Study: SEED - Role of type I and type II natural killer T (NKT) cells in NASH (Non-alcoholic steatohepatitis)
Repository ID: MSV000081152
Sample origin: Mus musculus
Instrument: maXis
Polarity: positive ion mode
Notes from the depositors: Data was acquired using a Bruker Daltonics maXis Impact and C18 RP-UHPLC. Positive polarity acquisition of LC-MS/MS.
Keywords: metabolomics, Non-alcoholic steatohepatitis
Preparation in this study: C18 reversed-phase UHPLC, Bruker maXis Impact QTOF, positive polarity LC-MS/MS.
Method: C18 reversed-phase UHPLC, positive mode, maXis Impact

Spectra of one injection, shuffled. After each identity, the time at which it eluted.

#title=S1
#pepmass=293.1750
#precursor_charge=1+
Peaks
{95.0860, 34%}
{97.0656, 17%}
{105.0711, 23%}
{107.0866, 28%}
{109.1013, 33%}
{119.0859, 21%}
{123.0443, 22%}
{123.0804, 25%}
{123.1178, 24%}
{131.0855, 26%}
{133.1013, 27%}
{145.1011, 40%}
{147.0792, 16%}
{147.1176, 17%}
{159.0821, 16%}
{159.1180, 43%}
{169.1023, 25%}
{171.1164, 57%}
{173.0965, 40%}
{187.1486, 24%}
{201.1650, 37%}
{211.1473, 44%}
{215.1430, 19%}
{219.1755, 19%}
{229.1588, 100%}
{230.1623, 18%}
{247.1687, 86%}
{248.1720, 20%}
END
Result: Likely formula C17H24O4 ([M+H]+, ion C17H25O4+). Eluted at 4.9 min.
Ranked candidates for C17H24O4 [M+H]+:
  0.37 Aquilarabietic acid K, CC1(C(=O)O)CCCC2(C)C3CCC(=O)CC3C(=O)CC12
  0.06 CC1(C(=O)O)CCCC2(C)C3CCC(=O)C(O)=C3CCC12
  0.04 CC1(C(=O)O)CCCC2(C)C1CCC13OC1C(=O)CCC23
  0.53 none of these
Assigned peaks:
  m/z 95.0860 C7H11+ (C10H14O4 lost)
  m/z 97.0656 C6H9O+ (C11H16O3 lost)
  m/z 105.0711 C8H9+ (C9H16O4 lost)
  m/z 107.0866 C8H11+ (C9H14O4 lost)
  m/z 109.1013 C8H13+ (C9H12O4 lost)
  m/z 119.0859 C9H11+ (C8H14O4 lost)
  m/z 123.0443 C7H7O2+ (C10H18O2 lost)
  m/z 123.0804 C8H11O+ (C9H14O3 lost)
  m/z 123.1178 C9H15+ (C8H10O4 lost)
  m/z 131.0855 C10H11+ (C7H14O4 lost)
  m/z 133.1013 C10H13+ (C7H12O4 lost)
  m/z 145.1011 C11H13+ (C6H12O4 lost)
  m/z 147.1176 C11H15+ (C6H10O4 lost)
  m/z 159.1180 C12H15+ (C5H10O4 lost)
  m/z 171.1164 C13H15+ (C4H10O4 lost)
  m/z 173.0965 C12H13O+ (C5H12O3 lost)
  m/z 187.1486 C14H19+ (C3H6O4 lost)
  m/z 201.1650 C15H21+ (C2H4O4 lost)
  m/z 211.1473 C16H19+ (CH6O4 lost)
  m/z 215.1430 C15H19O+ (C2H6O3 lost)
  m/z 219.1755 C15H23O+ (C2H2O3 lost)
  m/z 229.1588 C16H21O+ (CH2O2 + H2O lost)
  m/z 247.1687 C16H23O2+ (CH2O2 lost)

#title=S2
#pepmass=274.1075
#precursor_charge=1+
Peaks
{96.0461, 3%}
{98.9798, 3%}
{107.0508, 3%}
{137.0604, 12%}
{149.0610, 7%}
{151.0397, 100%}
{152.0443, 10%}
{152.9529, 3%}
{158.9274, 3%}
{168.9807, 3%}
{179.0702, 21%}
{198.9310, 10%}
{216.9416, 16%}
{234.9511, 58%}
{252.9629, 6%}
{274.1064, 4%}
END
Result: The ion is C15H16NO4+. Eluted at 3.3 min.
Assigned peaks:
  m/z 137.0604 C8H9O2+ (C7H7NO2 lost)
  m/z 149.0610 C9H9O2+ (C6H7NO2 lost)
  m/z 151.0397 C8H7O3+ (C7H9NO lost)
  m/z 179.0702 C10H11O3+ (C5H5NO lost)
  m/z 274.1064 C15H16NO4+ precursor

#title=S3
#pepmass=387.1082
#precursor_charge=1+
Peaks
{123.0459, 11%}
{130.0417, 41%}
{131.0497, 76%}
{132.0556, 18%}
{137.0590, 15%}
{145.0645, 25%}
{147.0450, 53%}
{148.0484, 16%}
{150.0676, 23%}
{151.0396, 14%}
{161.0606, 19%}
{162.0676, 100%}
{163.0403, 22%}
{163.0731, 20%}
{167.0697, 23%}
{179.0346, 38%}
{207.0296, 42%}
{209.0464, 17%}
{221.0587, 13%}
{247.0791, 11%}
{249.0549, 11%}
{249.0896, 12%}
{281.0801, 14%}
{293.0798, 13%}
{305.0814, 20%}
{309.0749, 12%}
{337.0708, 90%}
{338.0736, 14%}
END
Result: Formula C20H18O8, ion [M+H]+. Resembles Cleomiscosin A (COc1cc(C2Oc3c(OC)cc4ccc(=O)oc4c3OC2CO)ccc1O) but not peak for peak; possibly an isomer. Eluted at 4.8 min.
Assigned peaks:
  m/z 130.0417 C9H6O+•
  m/z 131.0497 C9H7O+
  m/z 137.0590 C8H9O2+
  m/z 145.0645 C10H9O+
  m/z 147.0450 C9H7O2+
  m/z 150.0676 C9H10O2+•
  m/z 151.0396 C8H7O3+
  m/z 161.0606 C10H9O2+
  m/z 162.0676 C10H10O2+•
  m/z 163.0403 C9H7O3+
  m/z 179.0346 C9H7O4+
  m/z 207.0296 C10H7O5+ (C10H12O3 lost)
  m/z 221.0587 C15H9O2+ (C5H10O6 lost)
  m/z 249.0549 C16H9O3+ (C4H10O5 lost)
  m/z 281.0801 C17H13O4+ (C3H6O4 lost)
  m/z 309.0749 C18H13O5+ (C2H6O3 lost)
  m/z 337.0708 C19H13O6+ (CH6O2 lost)

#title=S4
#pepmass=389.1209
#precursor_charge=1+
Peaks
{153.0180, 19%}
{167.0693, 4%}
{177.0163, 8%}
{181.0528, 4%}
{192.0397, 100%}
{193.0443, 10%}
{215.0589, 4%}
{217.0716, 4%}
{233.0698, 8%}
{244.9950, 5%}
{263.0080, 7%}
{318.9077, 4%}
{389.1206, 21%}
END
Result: Likely formula C18H22O8 ([M+Na]+, ion C18H22NaO8+). Eluted at 3.9 min.
Ranked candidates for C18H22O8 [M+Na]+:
  0.14 COc1cc(C(O)C(CO)Oc2c(OC)cc(O)cc2OC)ccc1O
  0.03 COc1cc(C(O)COc2c(OC)cc(O)cc2OC)cc(OC)c1O (in silico)
  0.83 none of these
Assigned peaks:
  m/z 153.0180 C7H5O4+
  m/z 167.0693 C9H11O3+
  m/z 177.0163 C7H6NaO4+
  m/z 192.0397 C8H9NaO4+•
  m/z 217.0716 C9H13O6+ (C9H9NaO2 lost)
  m/z 389.1206 C18H22NaO8+ precursor

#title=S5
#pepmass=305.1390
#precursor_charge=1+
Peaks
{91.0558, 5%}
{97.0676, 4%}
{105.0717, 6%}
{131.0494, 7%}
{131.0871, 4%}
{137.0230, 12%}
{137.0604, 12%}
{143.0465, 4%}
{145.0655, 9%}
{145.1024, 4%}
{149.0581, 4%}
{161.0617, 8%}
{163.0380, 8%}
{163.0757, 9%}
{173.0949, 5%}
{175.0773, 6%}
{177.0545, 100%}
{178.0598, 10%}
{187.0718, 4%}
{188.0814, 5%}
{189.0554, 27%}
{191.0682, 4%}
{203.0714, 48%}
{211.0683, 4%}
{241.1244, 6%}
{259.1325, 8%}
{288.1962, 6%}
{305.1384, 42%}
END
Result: Likely formula C17H20O5 ([M+H]+, ion C17H21O5+). Eluted at 4.7 min.
Ranked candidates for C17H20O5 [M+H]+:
  0.09 CC1(C(=O)O)CCCC2(C)c3cc(O)c(O)cc3C(=O)CC12 (in silico)
  0.06 CC1(C(=O)O)CCCC2(C)c3ccc(O)c(O)c3C(=O)CC12 (in silico)
  0.85 none of these
Assigned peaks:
  m/z 131.0494 C9H7O+ (C8H14O4 lost)
  m/z 137.0230 C7H5O3+ (C10H16O2 lost)
  m/z 137.0604 C8H9O2+ (C9H12O3 lost)
  m/z 145.0655 C10H9O+ (C7H12O4 lost)
  m/z 145.1024 C11H13+ (C6H8O5 lost)
  m/z 163.0380 C9H7O3+ (C8H14O2 lost)
  m/z 163.0757 C10H11O2+ (C7H10O3 lost)
  m/z 177.0545 C10H9O3+ (C7H12O2 lost)
  m/z 189.0554 C11H9O3+ (C6H12O2 lost)
  m/z 203.0714 C12H11O3+ (C5H10O2 lost)
  m/z 259.1325 C16H19O3+ (CH2O2 lost)
  m/z 305.1384 C17H21O5+ precursor

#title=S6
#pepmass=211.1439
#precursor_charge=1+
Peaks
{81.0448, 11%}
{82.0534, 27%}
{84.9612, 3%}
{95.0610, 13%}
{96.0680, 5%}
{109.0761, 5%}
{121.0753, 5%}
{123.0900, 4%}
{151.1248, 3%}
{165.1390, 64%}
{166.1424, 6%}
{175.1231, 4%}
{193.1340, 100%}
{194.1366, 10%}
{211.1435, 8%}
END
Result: Likely formula C11H18N2O2 ([M+H]+, ion C11H19N2O2+). Eluted at 3.4 min.
Ranked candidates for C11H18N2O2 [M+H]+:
  0.44 8-(1H-imidazol-5-yl)octanoic acid, O=C(O)CCCCCCCc1cnc[nH]1
  0.56 none of these
Assigned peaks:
  m/z 81.0448 C4H5N2+ (C7H14O2 lost)
  m/z 95.0610 C5H7N2+ (C6H12O2 lost)
  m/z 109.0761 C6H9N2+ (C5H10O2 lost)
  m/z 121.0753 C7H9N2+ (C4H10O2 lost)
  m/z 165.1390 C10H17N2+ (CH2O2 lost)
  m/z 193.1340 C11H17N2O+ (H2O lost)
  m/z 211.1435 C11H19N2O2+ precursor

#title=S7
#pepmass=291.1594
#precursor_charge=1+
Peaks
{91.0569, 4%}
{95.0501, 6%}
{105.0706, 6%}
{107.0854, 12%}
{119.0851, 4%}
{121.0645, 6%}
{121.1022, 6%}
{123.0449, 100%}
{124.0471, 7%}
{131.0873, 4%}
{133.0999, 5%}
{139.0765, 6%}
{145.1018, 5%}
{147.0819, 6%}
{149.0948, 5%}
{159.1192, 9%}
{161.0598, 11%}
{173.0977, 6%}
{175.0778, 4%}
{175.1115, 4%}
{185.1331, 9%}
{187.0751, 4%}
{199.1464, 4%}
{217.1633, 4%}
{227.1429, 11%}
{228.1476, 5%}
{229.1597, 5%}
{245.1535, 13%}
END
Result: The ion is C17H23O4+. Eluted at 5.1 min.
Assigned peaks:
  m/z 95.0501 C6H7O+ (C11H16O3 lost)
  m/z 105.0706 C8H9+ (C9H14O4 lost)
  m/z 107.0854 C8H11+ (C9H12O4 lost)
  m/z 121.0645 C8H9O+ (C9H14O3 lost)
  m/z 121.1022 C9H13+ (C8H10O4 lost)
  m/z 123.0449 C7H7O2+ (C10H16O2 lost)
  m/z 139.0765 C8H11O2+ (C9H12O2 lost)
  m/z 145.1018 C11H13+ (C6H10O4 lost)
  m/z 161.0598 C10H9O2+ (C7H14O2 lost)
  m/z 185.1331 C14H17+ (C3H6O4 lost)
  m/z 187.0751 C12H11O2+ (C5H12O2 lost)
  m/z 227.1429 C16H19O+ (CH2O2 + H2O lost)
  m/z 229.1597 C16H21O+ (CH2O3 lost)
  m/z 245.1535 C16H21O2+ (CH2O2 lost)

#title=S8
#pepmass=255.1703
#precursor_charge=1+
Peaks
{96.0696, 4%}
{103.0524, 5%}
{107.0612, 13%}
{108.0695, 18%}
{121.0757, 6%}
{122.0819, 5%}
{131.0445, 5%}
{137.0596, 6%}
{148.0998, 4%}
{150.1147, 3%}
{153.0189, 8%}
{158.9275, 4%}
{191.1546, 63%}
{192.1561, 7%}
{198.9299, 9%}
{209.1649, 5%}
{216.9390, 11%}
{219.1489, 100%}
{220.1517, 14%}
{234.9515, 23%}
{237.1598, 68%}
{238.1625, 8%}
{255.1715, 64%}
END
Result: The ion is C13H23N2O3+. Eluted at 3.5 min.
Ranked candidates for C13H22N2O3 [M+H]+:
  0.11 O=C(O)CCCCCCCCC(O)c1cnc[nH]1 (in silico)
  0.89 none of these
Assigned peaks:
  m/z 107.0612 C6H7N2+ (C7H16O3 lost)
  m/z 121.0757 C7H9N2+ (C6H14O3 lost)
  m/z 122.0819 C4H12NO3+ (C9H11N lost)
  m/z 131.0445 C4H7N2O3+ (C9H16 lost)
  m/z 137.0596 C8H9O2+ (C5H14N2O lost)
  m/z 191.1546 C12H19N2+ (CH2O2 + H2O lost)
  m/z 209.1649 C12H21N2O+ (CH2O2 lost)
  m/z 219.1489 C13H19N2O+ (2 H2O lost)
  m/z 237.1598 C13H21N2O2+ (H2O lost)
  m/z 255.1715 C13H23N2O3+ precursor

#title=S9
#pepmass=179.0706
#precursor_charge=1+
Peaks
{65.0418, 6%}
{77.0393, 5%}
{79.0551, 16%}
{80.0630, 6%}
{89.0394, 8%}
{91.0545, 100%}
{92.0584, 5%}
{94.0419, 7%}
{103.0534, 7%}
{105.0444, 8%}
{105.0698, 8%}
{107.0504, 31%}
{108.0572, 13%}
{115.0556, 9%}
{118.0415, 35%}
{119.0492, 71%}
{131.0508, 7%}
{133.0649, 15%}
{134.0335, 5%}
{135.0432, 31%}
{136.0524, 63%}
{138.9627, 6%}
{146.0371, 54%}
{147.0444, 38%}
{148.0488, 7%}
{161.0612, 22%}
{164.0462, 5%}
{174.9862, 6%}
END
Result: Likely formula C10H10O3 ([M+H]+, ion C10H11O3+). Eluted at 4.2 min.
Ranked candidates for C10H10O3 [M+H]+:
  0.15 Coniferyl aldehyde, COc1cc(C=CC=O)ccc1O
  0.14 3-(3-hydroxy-4-methoxyphenyl)prop-2-enal, COc1ccc(C=CC=O)cc1O
  0.05 3-(2-hydroxy-3-methoxyphenyl)prop-2-enal, COc1cccc(C=CC=O)c1O
  0.04 3-(3-hydroxy-2-methoxyphenyl)prop-2-enal, COc1c(O)cccc1C=CC=O
  0.62 none of these
Assigned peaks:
  m/z 77.0393 C6H5+ (C4H6O3 lost)
  m/z 79.0551 C6H7+ (C4H4O3 lost)
  m/z 89.0394 C7H5+ (C3H6O3 lost)
  m/z 91.0545 C7H7+ (C3H4O3 lost)
  m/z 103.0534 C8H7+ (C2H4O3 lost)
  m/z 105.0698 C8H9+ (C2H2O3 lost)
  m/z 107.0504 C7H7O+ (C3H4O2 lost)
  m/z 108.0572 C7H8O+•
  m/z 118.0415 C8H6O+•
  m/z 119.0492 C8H7O+ (C2H4O2 lost)
  m/z 133.0649 C9H9O+ (CH2O2 lost)
  m/z 135.0432 C8H7O2+ (C2H4O lost)
  m/z 136.0524 C8H8O2+•
  m/z 146.0371 C9H6O2+•
  m/z 147.0444 C9H7O2+ (CH4O lost)

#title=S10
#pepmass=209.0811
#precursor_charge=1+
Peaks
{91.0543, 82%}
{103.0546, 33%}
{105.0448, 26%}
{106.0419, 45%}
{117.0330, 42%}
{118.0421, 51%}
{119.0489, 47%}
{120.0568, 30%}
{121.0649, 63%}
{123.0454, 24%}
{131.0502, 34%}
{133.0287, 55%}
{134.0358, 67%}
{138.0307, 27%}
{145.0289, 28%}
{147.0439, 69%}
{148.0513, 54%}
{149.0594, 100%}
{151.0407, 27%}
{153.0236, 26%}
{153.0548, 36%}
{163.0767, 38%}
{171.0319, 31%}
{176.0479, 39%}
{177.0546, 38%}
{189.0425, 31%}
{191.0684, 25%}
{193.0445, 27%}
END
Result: The ion is C11H13O4+. Eluted at 4.2 min.
Ranked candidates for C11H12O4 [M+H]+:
  0.15 Sinapaldehyde, COc1cc(C=CC=O)cc(OC)c1O
  0.85 none of these
Assigned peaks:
  m/z 91.0543 C7H7+ (C4H6O4 lost)
  m/z 103.0546 C8H7+ (C3H6O4 lost)
  m/z 106.0419 C7H6O+•
  m/z 117.0330 C8H5O+ (C3H8O3 lost)
  m/z 118.0421 C8H6O+•
  m/z 119.0489 C8H7O+ (C3H6O3 lost)
  m/z 120.0568 C8H8O+•
  m/z 121.0649 C8H9O+ (C3H4O3 lost)
  m/z 123.0454 C7H7O2+ (C4H6O2 lost)
  m/z 131.0502 C9H7O+ (C2H6O3 lost)
  m/z 133.0287 C8H5O2+ (C3H8O2 lost)
  m/z 134.0358 C8H6O2+•
  m/z 138.0307 C7H6O3+•
  m/z 145.0289 C9H5O2+ (C2H8O2 lost)
  m/z 147.0439 C9H7O2+ (C2H6O2 lost)
  m/z 148.0513 C9H8O2+•
  m/z 149.0594 C9H9O2+ (C2H4O2 lost)
  m/z 153.0548 C8H9O3+ (C3H4O lost)
  m/z 163.0767 C10H11O2+ (CH2O2 lost)
  m/z 176.0479 C10H8O3+•
  m/z 177.0546 C10H9O3+ (CH4O lost)

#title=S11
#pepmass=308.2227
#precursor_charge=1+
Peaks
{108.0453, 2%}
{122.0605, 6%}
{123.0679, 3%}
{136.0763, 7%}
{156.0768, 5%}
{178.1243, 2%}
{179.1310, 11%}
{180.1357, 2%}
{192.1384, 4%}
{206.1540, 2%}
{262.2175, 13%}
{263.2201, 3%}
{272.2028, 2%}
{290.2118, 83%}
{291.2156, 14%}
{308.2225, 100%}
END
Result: Likely formula C18H29NO3 ([M+H]+, ion C18H30NO3+). Likely class: Pyridines and derivatives. Eluted at 4.8 min.
Assigned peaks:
  m/z 122.0605 C7H8NO+ (C11H22O2 lost)
  m/z 136.0763 C8H10NO+ (C10H20O2 lost)
  m/z 179.1310 C11H17NO+•
  m/z 192.1384 C12H18NO+ (C6H12O2 lost)
  m/z 262.2175 C17H28NO+ (CH2O2 lost)
  m/z 290.2118 C18H28NO2+ (H2O lost)
  m/z 308.2225 C18H30NO3+ precursor

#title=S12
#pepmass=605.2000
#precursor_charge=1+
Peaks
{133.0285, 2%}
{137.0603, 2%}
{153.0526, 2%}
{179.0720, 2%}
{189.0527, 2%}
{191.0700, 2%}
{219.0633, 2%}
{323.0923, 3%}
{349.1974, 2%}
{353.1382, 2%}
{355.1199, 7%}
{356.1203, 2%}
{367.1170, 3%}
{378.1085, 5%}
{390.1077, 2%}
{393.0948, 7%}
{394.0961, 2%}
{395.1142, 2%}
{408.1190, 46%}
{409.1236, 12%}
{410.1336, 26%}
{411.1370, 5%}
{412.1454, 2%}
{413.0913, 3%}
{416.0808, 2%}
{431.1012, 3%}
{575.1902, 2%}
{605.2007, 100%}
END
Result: Likely formula C31H34O11 ([M+Na]+, ion C31H34NaO11+). Likely class: 2-arylbenzofuran flavonoids. Eluted at 4.9 min.
Ranked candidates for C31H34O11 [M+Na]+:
  0.48 buddlenol A, COc1cc(C(O)C(CO)Oc2c(OC)cc(C3Oc4c(OC)cc(C=CC=O)cc4C3CO)cc2OC)ccc1O
  0.52 none of these
Assigned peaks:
  m/z 133.0285 C8H5O2+
  m/z 137.0603 C8H9O2+
  m/z 153.0526 C6H10NaO3+
  m/z 189.0527 C9H10NaO3+
  m/z 219.0633 C10H12NaO4+
  m/z 323.0923 C19H15O5+
  m/z 410.1336 C21H23NaO7+•
  m/z 575.1902 C30H32NaO10+ (CH2O lost)
  m/z 605.2007 C31H34NaO11+ precursor
